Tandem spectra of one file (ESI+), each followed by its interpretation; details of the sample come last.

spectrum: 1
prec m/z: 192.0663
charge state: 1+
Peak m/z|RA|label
146.061|999|C9H8NO+ (CH2O2 lost)
174.055|336|C10H8NO2+ (H2O lost)
192.067|196|precursor
147.065|89|
128.050|84|C9H6N+ (CH2O2 + H2O lost)
Result: Ion formula C10H10NO3+; adduct and structure open. Likely class: Indoles and derivatives. It comes off at 2.1 min.

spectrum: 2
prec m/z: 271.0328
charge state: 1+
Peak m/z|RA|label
156.012|999|C6H6NO2S+ (*S(=O)(=O)c1ccc(N)cc1)
271.032|491|precursor
108.045|159|C6H6NO+
92.050|102|C6H6N+ (*c1ccc(N)cc1)
157.015|72|
116.028|39|C3H6N3S+
Result: sulfamethizole, C9H10N4O2S2, [M+H]+, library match (level 2). SMILES Cc1nnc(NS(=O)(=O)c2ccc(N)cc2)s1. It comes off at 2.2 min.

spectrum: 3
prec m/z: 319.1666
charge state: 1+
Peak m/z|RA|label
148.078|999|C9H10NO+
166.087|981|C9H12NO2+
301.157|805|C17H21N2O3+ (H2O lost)
194.081|611|C10H12NO3+
319.170|304|precursor
291.172|229|C16H23N2O3+ (CO lost)
273.158|214|C16H21N2O2+ (CH2O2 lost)
302.156|174|
274.163|121|
167.090|118|
195.081|117|
135.063|106|
176.068|97|
134.061|92|C8H8NO+
124.076|90|C7H10NO+
194.048|90|
120.078|82|
292.174|74|
Result: Likely formula C17H22N2O4 ([M+H]+, ion C17H23N2O4+). It comes off at 3.2 min.

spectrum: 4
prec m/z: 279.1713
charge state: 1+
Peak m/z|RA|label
120.081|999|C8H10N+
279.171|440|precursor
121.086|221|
132.101|82|C6H14NO2+
233.166|59|C14H21N2O+ (CH2O2 lost)
86.098|51|C5H12N+
166.094|41|
256.161|31|
Result: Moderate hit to H-Phe-Leu-OH, CC(C)CC(NC(=O)C(N)Cc1ccccc1)C(=O)O; C15H22N2O3 as [M+H]+. The formula is firmer than the structure. Ambiguous: Phenylalanylisoleucine (CCC(C)C(NC(=O)C(N)Cc1ccccc1)C(=O)O) fits too. It comes off at 2.5 min.

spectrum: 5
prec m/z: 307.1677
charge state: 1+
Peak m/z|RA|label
164.071|999|C9H10NO2+
182.082|549|C9H12NO3+
138.092|422|C8H12NO+
136.077|292|C8H10NO+
124.075|225|C7H10NO+
152.071|203|C8H10NO2+
307.169|172|precursor
184.098|140|C9H14NO3+
289.155|117|C16H21N2O3+ (H2O lost)
126.094|110|
137.080|92|
165.074|91|
170.078|63|
183.092|60|
153.074|50|
301.041|32|
185.959|32|
290.162|32|
Result: Ion formula C16H23N2O4+; adduct and structure open. It comes off at 2.8 min.

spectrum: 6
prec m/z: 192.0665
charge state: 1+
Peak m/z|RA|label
146.060|999|C9H8NO+ (CH2O2 lost)
174.056|372|C10H8NO2+ (H2O lost)
192.066|215|precursor
128.050|75|C9H6N+ (CH2O2 + H2O lost)
147.062|56|
132.044|37|
Result: Ion formula C10H10NO3+; adduct and structure open. It comes off at 2.2 min.

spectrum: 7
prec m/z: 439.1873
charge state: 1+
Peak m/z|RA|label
439.188|999|precursor
201.055|389|C12H9O3+
256.063|252|C14H10NO4+
422.163|238|C24H24NO6+ (NH3 lost)
323.092|214|C19H15O5+
291.065|81|
202.059|78|
298.111|67|C17H16NO4+
423.168|52|
263.069|50|
296.102|48|
257.066|42|
324.090|41|C18H14NO5+
147.046|39|C9H7O2+
86.096|36|C5H12N+
321.123|35|C19H17N2O3+
276.036|32|
352.110|32|
Result: Ion formula C24H27N2O6+; adduct and structure open. It comes off at 2.8 min.

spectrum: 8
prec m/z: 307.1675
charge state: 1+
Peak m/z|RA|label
164.071|999|C9H10NO2+
307.166|413|precursor
182.081|410|C9H12NO3+
138.092|378|C8H12NO+
136.076|340|C8H10NO+
152.070|148|C8H10NO2+
289.157|136|C16H21N2O3+ (H2O lost)
170.084|94|C8H12NO3+
165.074|80|
126.092|67|C7H12NO+
124.077|37|
289.118|33|
230.113|33|
139.091|30|
Result: Ion formula C16H23N2O4+; adduct and structure open. It comes off at 2.8 min.

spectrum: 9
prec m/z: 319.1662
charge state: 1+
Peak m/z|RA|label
194.083|999|C10H12NO3+
148.076|953|C9H10NO+
166.088|940|C9H12NO2+
301.155|703|C17H21N2O3+ (H2O lost)
319.164|373|precursor
273.161|300|C16H21N2O2+ (CH2O2 lost)
291.172|230|C16H23N2O3+ (CO lost)
134.061|203|C8H8NO+
167.089|145|
195.085|125|
302.158|121|
124.075|115|C7H10NO+
176.072|112|C10H10NO2+
120.081|87|C8H10N+
149.083|85|C6H13O4+
274.163|79|
132.081|42|C9H10N+
135.068|41|
Result: Likely formula C17H22N2O4 ([M+H]+, ion C17H23N2O4+). It comes off at 3.3 min.

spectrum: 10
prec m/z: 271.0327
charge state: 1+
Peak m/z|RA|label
156.012|999|C6H6NO2S+ (*S(=O)(=O)c1ccc(N)cc1)
271.033|448|precursor
108.044|142|C6H6NO+
92.049|113|C6H6N+ (*c1ccc(N)cc1)
157.015|59|
116.028|45|C3H6N3S+
Result: Level 2: sulfamethizole | C9H10N4O2S2 | [M+H]+ | Cc1nnc(NS(=O)(=O)c2ccc(N)cc2)s1. It comes off at 2.2 min.

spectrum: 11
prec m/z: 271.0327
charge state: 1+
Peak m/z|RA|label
156.012|999|C6H6NO2S+ (*S(=O)(=O)c1ccc(N)cc1)
271.032|519|precursor
108.044|112|C6H6NO+
92.049|109|C6H6N+ (*c1ccc(N)cc1)
157.016|76|
116.028|35|C3H6N3S+
Result: Level 2: sulfamethizole | C9H10N4O2S2 | [M+H]+ | Cc1nnc(NS(=O)(=O)c2ccc(N)cc2)s1. It comes off at 2.2 min.

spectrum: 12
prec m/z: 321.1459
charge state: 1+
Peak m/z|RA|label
285.123|999|C16H17N2O3+ (2 H2O lost)
303.133|482|C16H19N2O4+ (H2O lost)
304.119|435|C16H18NO5+ (NH3 lost)
258.117|306|
243.117|294|C14H15N2O2+ (C2H6O3 lost)
257.124|285|
244.113|259|
182.080|144|
152.070|132|C8H10NO2+
164.069|120|
286.122|115|
240.101|112|
215.116|109|
184.121|100|
207.955|100|
196.094|97|
135.119|94|C10H15+
188.049|94|
Result: Ion formula probably C16H21N2O5+. It comes off at 3.0 min.

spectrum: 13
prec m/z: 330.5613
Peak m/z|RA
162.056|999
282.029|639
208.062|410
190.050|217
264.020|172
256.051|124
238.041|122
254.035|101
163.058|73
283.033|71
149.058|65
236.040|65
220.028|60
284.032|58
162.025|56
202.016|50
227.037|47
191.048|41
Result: Not annotated. It comes off at 1.5 min.

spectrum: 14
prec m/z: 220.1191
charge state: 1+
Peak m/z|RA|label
220.119|999|precursor
90.054|277|C3H8NO2+
202.108|184|C9H16NO4+ (H2O lost)
184.098|114|C9H14NO3+ (2 H2O lost)
173.127|63|
103.076|57|C5H11O2+
132.101|53|
116.034|48|C4H6NO3+
124.072|37|
156.105|34|
86.098|33|
203.114|29|
201.132|25|
160.095|22|
98.024|20|C4H4NO2+
171.153|18|
96.082|17|
133.111|16|
Result: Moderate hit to pantothenic acid, CC(C)(CO)C(O)C(=O)NCCC(=O)O; C9H17NO5 as [M+H]+. The formula is firmer than the structure. It comes off at 0.6 min.

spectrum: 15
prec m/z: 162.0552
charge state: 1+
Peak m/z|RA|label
162.055|999|precursor
134.061|138|C8H8NO+ (CO lost)
144.044|113|C9H6NO+ (H2O lost)
116.052|71|C8H6N+ (CH2O2 lost)
117.054|43|
149.043|29|
152.060|29|
151.071|22|
147.023|19|
145.054|18|
116.988|18|
127.042|18|
144.010|16|
148.008|14|
Result: Ion formula C9H8NO2+; adduct and structure open. Possibly formed in the source. It comes off at 1.5 min.

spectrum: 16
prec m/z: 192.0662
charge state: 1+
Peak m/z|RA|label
146.061|999|C9H8NO+ (CH2O2 lost)
174.056|346|C10H8NO2+ (H2O lost)
192.066|207|precursor
147.063|85|
Result: Ion formula C10H10NO3+; adduct and structure open. It comes off at 2.1 min.

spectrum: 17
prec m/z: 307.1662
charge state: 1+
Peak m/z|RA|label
164.071|999|C9H10NO2+
138.091|434|C8H12NO+
182.084|344|C9H12NO3+
289.156|192|C16H21N2O3+ (H2O lost)
307.163|190|
136.076|175|C8H10NO+
152.070|114|C8H10NO2+
164.046|92|
170.080|90|
165.073|64|
166.087|62|C9H12NO2+
139.095|49|
184.099|43|C9H14NO3+
124.075|38|
126.090|34|
215.152|32|
Result: Ion formula C16H23N2O4+; adduct and structure open. It comes off at 2.9 min.

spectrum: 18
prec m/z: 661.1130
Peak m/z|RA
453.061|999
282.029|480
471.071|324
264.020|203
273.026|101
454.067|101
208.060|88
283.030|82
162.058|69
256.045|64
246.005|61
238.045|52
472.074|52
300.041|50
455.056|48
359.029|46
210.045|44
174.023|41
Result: No annotation. It comes off at 1.6 min.

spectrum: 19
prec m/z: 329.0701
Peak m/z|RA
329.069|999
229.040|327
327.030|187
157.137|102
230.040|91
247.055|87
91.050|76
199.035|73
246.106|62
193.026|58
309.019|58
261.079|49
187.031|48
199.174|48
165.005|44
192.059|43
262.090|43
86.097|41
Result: Unassigned. It comes off at 2.7 min.

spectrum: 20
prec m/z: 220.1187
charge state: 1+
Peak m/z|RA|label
220.120|999|precursor
90.055|402|C3H8NO2+
202.109|379|C9H16NO4+ (H2O lost)
132.103|169|
124.076|132|C7H10NO+ (C2H8O4 lost)
184.097|117|C9H14NO3+ (2 H2O lost)
122.058|66|
116.033|57|
142.084|52|
173.127|48|
98.023|42|C4H4NO2+
156.104|33|C8H14NO2+ (CH2O2 + H2O lost)
185.103|32|
166.092|31|
204.065|30|
100.038|29|C4H6NO2+
214.929|28|
174.136|27|
Result: Level 3: C9H17NO5 | [M+H]+ | pantothenic acid or isomer | CC(C)(CO)C(O)C(=O)NCCC(=O)O. It comes off at 0.6 min.

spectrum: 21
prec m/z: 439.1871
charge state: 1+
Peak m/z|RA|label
439.186|999|precursor
201.055|277|C12H9O3+
323.090|165|C19H15O5+
256.064|133|C14H10NO4+
422.157|92|C24H24NO6+ (NH3 lost)
298.106|47|C17H16NO4+
324.101|37|
202.071|35|C8H12NO5+
315.137|31|
235.079|26|C16H11O2+
291.067|26|C18H11O4+
265.089|26|C17H13O3+
299.113|24|
173.062|24|C11H9O2+
297.122|23|
277.089|23|C18H13O3+
394.167|23|C23H24NO5+ (CH3NO lost)
292.070|21|
Result: Ion formula C24H27N2O6+; adduct and structure open. It comes off at 2.7 min.

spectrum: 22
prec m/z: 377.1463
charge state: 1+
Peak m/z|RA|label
377.146|999|precursor
243.088|332|
172.087|74|C10H10N3+
244.091|33|
216.076|31|C11H10N3O2+
359.132|21|
198.067|15|C11H8N3O+
200.081|14|C11H10N3O+
86.096|13|
214.116|13|
Result: Best structure, with high confidence: Riboflavin, Cc1cc2nc3c(=O)[nH]c(=O)nc-3n(CC(O)C(O)C(O)CO)c2cc1C (C17H20N4O6, [M+H]+). Likely class: Pteridines and derivatives. It comes off at 2.3 min.
Possible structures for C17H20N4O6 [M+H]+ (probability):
- Riboflavin, Cc1cc2nc3c(=O)[nH]c(=O)nc-3n(CC(O)C(O)C(O)CO)c2cc1C: 0.93
- none of these: 0.07

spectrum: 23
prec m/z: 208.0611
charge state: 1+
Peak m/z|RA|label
162.055|999|C9H8NO2+ (CH2O2 lost)
190.051|279|C10H8NO3+ (H2O lost)
208.060|268|precursor
163.059|87|
144.046|40|C9H6NO+ (CH2O2 + H2O lost)
Result: Likely formula C10H9NO4 ([M+H]+, ion C10H10NO4+). It comes off at 1.5 min.
Possible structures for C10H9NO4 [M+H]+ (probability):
- 2-(6-hydroxy-2-oxo-1,3-dihydroindol-3-yl)acetic acid, O=C(O)CC1C(=O)Nc2cc(O)ccc21: 0.08
- 2-(7-hydroxy-2-oxo-1,3-dihydroindol-3-yl)acetic acid, O=C(O)CC1C(=O)Nc2c(O)cccc21: 0.07
- 2-(5-hydroxy-2-oxo-1,3-dihydroindol-3-yl)acetic acid, O=C(O)CC1C(=O)Nc2ccc(O)cc21 (in silico): 0.05
- none of these: 0.80

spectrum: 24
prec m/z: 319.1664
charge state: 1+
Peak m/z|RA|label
166.087|999|C9H12NO2+
194.082|653|C10H12NO3+
148.077|635|C9H10NO+
301.158|397|C17H21N2O3+ (H2O lost)
319.167|366|precursor
273.159|195|C16H21N2O2+ (CH2O2 lost)
291.169|180|C16H23N2O3+ (CO lost)
134.060|101|C8H8NO+
302.159|95|
259.146|92|C15H19N2O2+ (C2H4O2 lost)
176.075|87|
149.082|79|
195.088|71|
167.093|64|
124.074|40|
304.113|38|
135.068|38|
168.101|35|
Result: Likely formula C17H22N2O4 ([M+H]+, ion C17H23N2O4+). It comes off at 3.2 min.

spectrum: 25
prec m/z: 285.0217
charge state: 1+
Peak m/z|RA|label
156.012|999|C6H6NO2S+
285.022|413|precursor
108.044|118|C6H6NO+
92.052|70|
157.018|49|
233.156|35|
251.163|32|
Result: Level 3: C10H9ClN4O2S | [M+H]+ | Sulfachloropyridazine or isomer | S(=O)(=O)(Nc1ccc(Cl)nn1)c1ccc(N)cc1 Alternative with the same formula: Sulfaclozine (Nc1ccc(S(=O)(=O)Nc2cncc(Cl)n2)cc1). It comes off at 2.5 min.

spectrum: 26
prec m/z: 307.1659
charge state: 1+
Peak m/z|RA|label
164.070|999|C9H10NO2+
307.168|534|precursor
182.081|517|C9H12NO3+
138.091|462|C8H12NO+
136.075|280|C8H10NO+
152.071|202|C8H10NO2+
289.160|193|
170.080|181|
165.070|95|C13H9+
124.077|86|C7H10NO+
287.125|70|
126.092|62|C7H12NO+
144.001|62|
163.078|52|
183.080|52|C13H11O+
290.159|51|
134.170|44|
163.039|40|C9H7O3+
Result: Ion formula C16H23N2O4+; adduct and structure open. It comes off at 2.8 min.

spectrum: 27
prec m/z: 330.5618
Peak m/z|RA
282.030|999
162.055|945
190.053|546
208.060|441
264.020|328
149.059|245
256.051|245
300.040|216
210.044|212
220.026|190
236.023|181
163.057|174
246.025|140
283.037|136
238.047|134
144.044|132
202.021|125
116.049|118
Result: Unassigned. It comes off at 1.5 min.

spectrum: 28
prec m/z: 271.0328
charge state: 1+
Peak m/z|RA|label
156.012|999|C6H6NO2S+ (*S(=O)(=O)c1ccc(N)cc1)
271.033|523|precursor
108.044|130|C6H6NO+
92.049|112|C6H6N+ (*c1ccc(N)cc1)
157.015|95|
116.027|48|C3H6N3S+
Result: [M+H]+, C9H10N4O2S2, Cc1nnc(NS(=O)(=O)c2ccc(N)cc2)s1, sulfamethizole [level 2]. It comes off at 2.2 min.

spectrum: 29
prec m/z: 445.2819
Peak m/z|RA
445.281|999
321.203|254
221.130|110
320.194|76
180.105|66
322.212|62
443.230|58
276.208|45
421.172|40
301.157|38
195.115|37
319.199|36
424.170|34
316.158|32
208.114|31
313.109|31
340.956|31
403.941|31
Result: No confident match or formula. It comes off at 2.9 min.

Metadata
Organism: Homo sapiens
Mass spectrometer: impact
Time: day 18
Method: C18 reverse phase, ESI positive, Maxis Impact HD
Clinical group: healthy
Material: feces
Extract: ethanol-water (9:1)
Dataset: Malawi Legume Study
